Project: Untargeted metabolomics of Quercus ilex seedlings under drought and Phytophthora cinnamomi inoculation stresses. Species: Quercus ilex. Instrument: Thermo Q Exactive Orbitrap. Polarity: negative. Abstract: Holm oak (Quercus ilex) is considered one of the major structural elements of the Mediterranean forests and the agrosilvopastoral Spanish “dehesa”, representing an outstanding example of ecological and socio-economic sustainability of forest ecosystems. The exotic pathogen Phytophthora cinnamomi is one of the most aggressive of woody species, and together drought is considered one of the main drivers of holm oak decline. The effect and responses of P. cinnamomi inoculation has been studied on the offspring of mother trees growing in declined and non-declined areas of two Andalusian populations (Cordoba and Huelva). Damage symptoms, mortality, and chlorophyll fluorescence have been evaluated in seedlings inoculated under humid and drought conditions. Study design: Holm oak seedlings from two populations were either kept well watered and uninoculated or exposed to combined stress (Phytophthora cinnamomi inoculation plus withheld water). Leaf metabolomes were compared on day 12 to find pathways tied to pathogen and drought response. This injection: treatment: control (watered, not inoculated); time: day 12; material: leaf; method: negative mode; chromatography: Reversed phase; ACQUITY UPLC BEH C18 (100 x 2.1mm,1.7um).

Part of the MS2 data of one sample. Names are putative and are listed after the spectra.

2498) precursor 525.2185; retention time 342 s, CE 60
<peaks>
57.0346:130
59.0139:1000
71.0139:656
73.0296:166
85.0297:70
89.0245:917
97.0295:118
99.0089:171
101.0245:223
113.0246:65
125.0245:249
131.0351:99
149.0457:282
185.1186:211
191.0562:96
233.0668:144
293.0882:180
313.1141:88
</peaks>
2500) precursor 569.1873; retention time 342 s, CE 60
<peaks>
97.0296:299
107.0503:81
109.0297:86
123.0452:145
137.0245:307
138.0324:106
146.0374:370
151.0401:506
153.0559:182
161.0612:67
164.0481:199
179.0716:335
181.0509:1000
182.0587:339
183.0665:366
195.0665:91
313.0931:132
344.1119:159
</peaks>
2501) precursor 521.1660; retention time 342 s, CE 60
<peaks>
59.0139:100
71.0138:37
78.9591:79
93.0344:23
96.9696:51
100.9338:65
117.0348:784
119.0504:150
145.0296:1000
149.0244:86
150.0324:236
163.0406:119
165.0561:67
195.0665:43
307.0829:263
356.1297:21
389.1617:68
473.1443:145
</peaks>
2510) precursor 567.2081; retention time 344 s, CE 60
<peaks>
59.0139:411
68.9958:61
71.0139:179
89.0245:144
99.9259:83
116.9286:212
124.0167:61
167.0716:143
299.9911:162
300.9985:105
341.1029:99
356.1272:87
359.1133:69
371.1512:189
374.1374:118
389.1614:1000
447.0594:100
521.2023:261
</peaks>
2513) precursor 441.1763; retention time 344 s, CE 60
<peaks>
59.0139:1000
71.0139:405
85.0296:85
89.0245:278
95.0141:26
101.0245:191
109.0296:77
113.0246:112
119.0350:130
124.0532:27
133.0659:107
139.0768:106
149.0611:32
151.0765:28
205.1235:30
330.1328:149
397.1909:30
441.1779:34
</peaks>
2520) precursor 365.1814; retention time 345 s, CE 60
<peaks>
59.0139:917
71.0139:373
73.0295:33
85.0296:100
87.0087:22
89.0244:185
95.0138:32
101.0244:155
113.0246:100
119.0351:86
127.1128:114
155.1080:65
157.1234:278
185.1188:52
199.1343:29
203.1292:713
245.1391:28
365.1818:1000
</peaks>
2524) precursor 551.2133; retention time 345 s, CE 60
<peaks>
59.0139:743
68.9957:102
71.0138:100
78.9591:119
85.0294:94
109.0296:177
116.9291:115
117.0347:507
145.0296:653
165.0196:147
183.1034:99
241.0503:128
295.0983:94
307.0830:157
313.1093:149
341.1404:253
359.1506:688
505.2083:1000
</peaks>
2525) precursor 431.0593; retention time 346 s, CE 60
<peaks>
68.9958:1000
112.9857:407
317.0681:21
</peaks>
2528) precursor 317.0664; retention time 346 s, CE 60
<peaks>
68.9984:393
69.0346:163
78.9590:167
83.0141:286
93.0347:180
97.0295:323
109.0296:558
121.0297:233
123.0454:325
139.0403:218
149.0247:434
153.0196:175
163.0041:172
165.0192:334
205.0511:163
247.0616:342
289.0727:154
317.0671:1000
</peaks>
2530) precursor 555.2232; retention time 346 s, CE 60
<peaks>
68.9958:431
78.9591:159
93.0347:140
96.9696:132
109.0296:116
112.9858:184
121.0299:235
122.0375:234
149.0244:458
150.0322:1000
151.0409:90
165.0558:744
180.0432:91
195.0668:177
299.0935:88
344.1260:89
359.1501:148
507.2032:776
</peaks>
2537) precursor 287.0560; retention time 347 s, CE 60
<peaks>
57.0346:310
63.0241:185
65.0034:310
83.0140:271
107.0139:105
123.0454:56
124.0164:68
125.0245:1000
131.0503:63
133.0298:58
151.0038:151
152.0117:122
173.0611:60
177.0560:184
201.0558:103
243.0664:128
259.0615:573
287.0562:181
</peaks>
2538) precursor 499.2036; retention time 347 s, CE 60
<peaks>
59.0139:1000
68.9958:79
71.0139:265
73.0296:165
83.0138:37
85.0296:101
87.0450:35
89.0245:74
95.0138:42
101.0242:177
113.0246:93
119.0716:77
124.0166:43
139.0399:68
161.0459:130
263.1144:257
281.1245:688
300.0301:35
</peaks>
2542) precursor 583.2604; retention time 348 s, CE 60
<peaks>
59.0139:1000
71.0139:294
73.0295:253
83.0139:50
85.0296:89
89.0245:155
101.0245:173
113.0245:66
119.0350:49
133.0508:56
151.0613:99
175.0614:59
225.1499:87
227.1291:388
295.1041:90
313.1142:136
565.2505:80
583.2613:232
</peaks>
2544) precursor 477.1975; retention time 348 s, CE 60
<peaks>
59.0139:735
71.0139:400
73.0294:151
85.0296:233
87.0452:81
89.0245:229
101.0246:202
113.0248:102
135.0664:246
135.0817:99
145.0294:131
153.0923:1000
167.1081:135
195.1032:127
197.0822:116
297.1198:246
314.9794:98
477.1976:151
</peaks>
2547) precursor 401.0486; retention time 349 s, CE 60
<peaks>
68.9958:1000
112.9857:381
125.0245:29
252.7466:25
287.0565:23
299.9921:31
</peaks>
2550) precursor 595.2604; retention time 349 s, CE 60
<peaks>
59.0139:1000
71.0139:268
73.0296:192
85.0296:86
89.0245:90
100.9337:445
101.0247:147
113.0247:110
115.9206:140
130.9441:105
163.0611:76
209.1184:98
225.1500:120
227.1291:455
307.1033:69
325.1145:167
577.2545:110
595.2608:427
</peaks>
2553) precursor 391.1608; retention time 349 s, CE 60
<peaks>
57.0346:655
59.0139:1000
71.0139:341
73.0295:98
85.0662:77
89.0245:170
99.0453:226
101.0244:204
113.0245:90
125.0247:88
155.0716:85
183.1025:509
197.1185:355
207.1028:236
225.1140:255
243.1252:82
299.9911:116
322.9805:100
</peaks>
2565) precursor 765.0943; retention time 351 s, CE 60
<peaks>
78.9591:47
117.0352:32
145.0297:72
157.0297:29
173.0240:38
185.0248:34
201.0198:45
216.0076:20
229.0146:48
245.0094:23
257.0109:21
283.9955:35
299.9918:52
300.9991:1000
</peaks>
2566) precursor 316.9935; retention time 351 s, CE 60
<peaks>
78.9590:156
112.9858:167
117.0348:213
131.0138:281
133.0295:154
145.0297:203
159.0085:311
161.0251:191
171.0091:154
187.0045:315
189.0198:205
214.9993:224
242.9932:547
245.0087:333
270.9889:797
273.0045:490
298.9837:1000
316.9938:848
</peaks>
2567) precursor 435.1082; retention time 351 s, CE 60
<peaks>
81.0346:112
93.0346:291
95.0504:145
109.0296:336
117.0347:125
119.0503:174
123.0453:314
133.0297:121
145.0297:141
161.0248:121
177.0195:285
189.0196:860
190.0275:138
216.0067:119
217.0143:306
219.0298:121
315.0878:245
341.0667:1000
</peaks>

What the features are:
2498 (525.2185): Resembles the [M+HCOO]- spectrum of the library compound (CC(C)=CCCC(C)=CCOC1OC(COC2OCC(O)(CO)C2O)C(O)C(O)C1O, m/z 493.2291); the precursor differs by +O2. Likely C21H36O12, observed as [M+HCOO]-. Most simply two more oxygens, position undetermined. The formula is firmer than the structure.
Fragment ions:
57.0346 C3H5O-
59.0139 C2H3O2-
71.0139 C3H3O2-
73.0296 C3H5O2-
85.0297 C4H5O2-
89.0245 C3H5O3-
97.0295 C5H5O2-
99.0089 C4H3O3-
101.0245 C4H5O3-
113.0246 C5H5O3-
125.0245 C6H5O3-
131.0351 C5H7O4-
149.0457 C5H9O5-
191.0562 C7H11O6-
233.0668 C9H13O7-
293.0882 C11H17O9-
2500 (569.1873): Composition C26H33O14-; not identified further.
Fragment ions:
97.0296 C5H5O2-
107.0503 C7H7O-
109.0297 C6H5O2-
123.0452 C7H7O2-
137.0245 C7H5O3-
138.0324 C7H6O3-•
146.0374 C9H6O2-•
151.0401 C8H7O3-
153.0559 C8H9O3-
161.0612 C10H9O2-
164.0481 C9H8O3-•
179.0716 C10H11O3-
181.0509 C9H9O4-
182.0587 C9H10O4-•
183.0665 C9H11O4-
195.0665 C10H11O4-
313.0931 C14H17O8-
344.1119 C15H20O9-•
2501 (521.1660): C25H29O12-; most likely C25H30O12 as [M-H]-. No structure assigned.
Fragment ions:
59.0139 C2H3O2-
117.0348 C8H5O-
119.0504 C8H7O-
145.0296 C9H5O2-
149.0244 C8H5O3-
150.0324 C8H6O3-•
163.0406 C9H7O3-
165.0561 C9H9O3-
195.0665 C10H11O4-
307.0829 C15H15O7-
389.1617 C21H25O7-
2510 (567.2081): Composition C27H35O13-; not identified further.
Fragment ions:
59.0139 C2H3O2-
71.0139 C3H3O2-
89.0245 C3H5O3-
167.0716 C9H11O3-
341.1029 C19H17O6-
359.1133 C19H19O7-
371.1512 C21H23O6-
374.1374 C20H22O7-•
389.1614 C21H25O7-
521.2023 C26H33O11- (CH2O2 lost)
2513 (441.1763): C21H29O10-; most likely C21H30O10 as [M-H]-. No structure assigned. Class: Prenol lipids.
Fragment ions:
59.0139 C2H3O2-
71.0139 C3H3O2-
85.0296 C4H5O2-
89.0245 C3H5O3-
101.0245 C4H5O3-
109.0296 C6H5O2-
113.0246 C5H5O3-
119.0350 C4H7O4-
133.0659 C9H9O-
139.0768 C8H11O2-
330.1328 C15H22O8-•
441.1779 C21H29O10- precursor
Structure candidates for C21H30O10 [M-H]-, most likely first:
CC(C=CC1(O)C(C)=CC(=O)CC1(C)COC1OC(CO)C(O)C(O)C1O)=CC(=O)O: 0.46
CC(C=CC1(O)C(COC2OC(CO)C(O)C(O)C2O)=CC(=O)CC1(C)C)=CC(=O)O: 0.11
something else: 0.43
2520 (365.1814): Composition C16H29O9-; not identified further.
Fragment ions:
59.0139 C2H3O2-
71.0139 C3H3O2-
85.0296 C4H5O2-
89.0244 C3H5O3-
101.0244 C4H5O3-
113.0246 C5H5O3-
119.0351 C4H7O4-
127.1128 C8H15O-
155.1080 C9H15O2-
157.1234 C9H17O2-
185.1188 C10H17O3-
203.1292 C10H19O4-
365.1818 C16H29O9- precursor
2524 (551.2133): Composition C27H35O12-; not identified further.
Fragment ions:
59.0139 C2H3O2-
71.0138 C3H3O2-
85.0294 C4H5O2-
109.0296 C6H5O2-
117.0347 C8H5O-
145.0296 C9H5O2-
165.0196 C8H5O4-
183.1034 C10H15O3-
241.0503 C14H9O4-
295.0983 C18H15O4-
307.0830 C15H15O7-
313.1093 C18H17O5-
341.1404 C20H21O5-
359.1506 C20H23O6-
505.2083 C26H33O10- (CH2O2 lost)
2525 (431.0593): C18H14F3O9-; most likely C16H14O7 as [M+CF3COO]-. No structure assigned. This ion alone may not settle the call.
Fragment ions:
68.9958 CF3-
112.9857 C2F3O2-
2528 (317.0664): Composition C16H13O7-; not identified further. Class: Flavonoids. Possibly formed in the source.
Fragment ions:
68.9984 C3HO2-
69.0346 C4H5O-
83.0141 C4H3O2-
93.0347 C6H5O-
97.0295 C5H5O2-
109.0296 C6H5O2-
121.0297 C7H5O2-
123.0454 C7H7O2-
139.0403 C7H7O3-
149.0247 C8H5O3-
153.0196 C7H5O4-
165.0192 C8H5O4-
205.0511 C11H9O4-
247.0616 C13H11O5- (C3H2O2 lost)
289.0727 C15H13O6- (CO lost)
317.0671 C16H13O7- precursor
2530 (555.2232): C30H35O10-; most likely C30H36O10 as [M-H]-. No structure assigned.
Fragment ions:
93.0347 C6H5O-
109.0296 C6H5O2-
121.0299 C7H5O2-
122.0375 C7H6O2-•
149.0244 C8H5O3-
150.0322 C8H6O3-•
151.0409 C8H7O3-
165.0558 C9H9O3-
195.0668 C10H11O4-
299.0935 C17H15O5-
359.1501 C20H23O6-
507.2032 C29H31O8- (CH4O2 lost)
2537 (287.0560): Dihydrokaempferol, C15H12O6, [M-H]-, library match (level 2). SMILES O=C1c2c(O)cc(O)cc2OC(c2ccc(O)cc2)C1O. Belongs to Phenylpropanoids and polyketides > Flavonoids.
Fragment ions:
57.0346 C3H5O-
63.0241 C5H3-
65.0034 C4HO-
83.0140 C4H3O2-
123.0454 C7H7O2-
125.0245 C6H5O3-
131.0503 C9H7O-
133.0298 C8H5O2-
152.0117 C7H4O4-•
173.0611 C11H9O2-
201.0558 C12H9O3- (C3H2O3 lost)
243.0664 C14H11O4- (CO2 lost)
259.0615 C14H11O5- (CO lost)
287.0562 C15H11O6- precursor
2538 (499.2036): Tentative composition C20H35O14-.
Fragment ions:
59.0139 C2H3O2-
71.0139 C3H3O2-
73.0296 C3H5O2-
85.0296 C4H5O2-
89.0245 C3H5O3-
95.0138 C5H3O2-
101.0242 C4H5O3-
113.0246 C5H5O3-
119.0716 C5H11O3-
139.0399 C7H7O3-
161.0459 C6H9O5-
263.1144 C11H19O7-
281.1245 C11H21O8-
2542 (583.2604): C25H43O15-; most likely C25H44O15 as [M-H]-. No structure assigned.
Fragment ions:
59.0139 C2H3O2-
71.0139 C3H3O2-
73.0295 C3H5O2-
83.0139 C4H3O2-
85.0296 C4H5O2-
89.0245 C3H5O3-
101.0245 C4H5O3-
113.0245 C5H5O3-
119.0350 C4H7O4-
133.0508 C5H9O4-
151.0613 C5H11O5-
175.0614 C7H11O5-
225.1499 C13H21O3-
227.1291 C12H19O4-
295.1041 C11H19O9-
313.1142 C11H21O10-
565.2505 C25H41O14- (H2O lost)
583.2613 C25H43O15- precursor
2544 (477.1975): Composition C21H33O12-; not identified further.
Fragment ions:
59.0139 C2H3O2-
71.0139 C3H3O2-
73.0294 C3H5O2-
85.0296 C4H5O2-
87.0452 C4H7O2-
89.0245 C3H5O3-
101.0246 C4H5O3-
113.0248 C5H5O3-
135.0664 C5H11O4-
135.0817 C9H11O-
145.0294 C9H5O2-
153.0923 C9H13O2-
167.1081 C10H15O2-
195.1032 C11H15O3-
197.0822 C10H13O4-
297.1198 C11H21O9-
477.1976 C21H33O12- precursor
2547 (401.0486): Composition C17H12F3O8-; not identified further. This ion alone may not settle the call.
Fragment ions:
68.9958 CF3-
112.9857 C2F3O2-
2550 (595.2604): C26H43O15-; most likely C26H44O15 as [M-H]-. No structure assigned.
Fragment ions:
59.0139 C2H3O2-
71.0139 C3H3O2-
73.0296 C3H5O2-
85.0296 C4H5O2-
89.0245 C3H5O3-
101.0247 C4H5O3-
113.0247 C5H5O3-
163.0611 C6H11O5-
209.1184 C12H17O3-
225.1500 C13H21O3-
227.1291 C12H19O4-
307.1033 C12H19O9-
325.1145 C12H21O10-
595.2608 C26H43O15- precursor
2553 (391.1608): Composition C17H27O10-; not identified further.
Fragment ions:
57.0346 C3H5O-
59.0139 C2H3O2-
71.0139 C3H3O2-
73.0295 C3H5O2-
85.0662 C5H9O-
89.0245 C3H5O3-
99.0453 C5H7O2-
101.0244 C4H5O3-
113.0245 C5H5O3-
125.0247 C6H5O3-
155.0716 C8H11O3-
183.1025 C10H15O3-
197.1185 C11H17O3-
207.1028 C12H15O3-
225.1140 C12H17O4-
2565 (765.0943): C35H25O20-; most likely C35H26O20 as [M-H]-. No structure assigned. Class: Tannins.
Fragment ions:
145.0297 C9H5O2-
2566 (316.9935): Composition C14H5O9-; not identified further.
2567 (435.1082): C24H19O8-; most likely C24H20O8 as [M-H]-. No structure assigned. Class: Flavonoids.
Fragment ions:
81.0346 C5H5O-
93.0346 C6H5O-
95.0504 C6H7O-
109.0296 C6H5O2-
117.0347 C8H5O-
119.0503 C8H7O-
123.0453 C7H7O2-
133.0297 C8H5O2-
145.0297 C9H5O2-
161.0248 C9H5O3-
177.0195 C9H5O4-
190.0275 C10H6O4-•
219.0298 C11H7O5-
315.0878 C17H15O6-
341.0667 C18H13O7- (C6H6O lost)
Structure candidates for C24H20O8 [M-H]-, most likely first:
O=C1CC(c2ccc(O)cc2)c2c(O)cc3c(c2O1)CC(O)C(c1ccc(O)c(O)c1)O3 (in silico): 0.09
O=C1CC(c2ccc(O)cc2)c2c(cc(O)c3c2OC(c2ccc(O)c(O)c2)C(O)C3)O1: 0.08
something else: 0.83
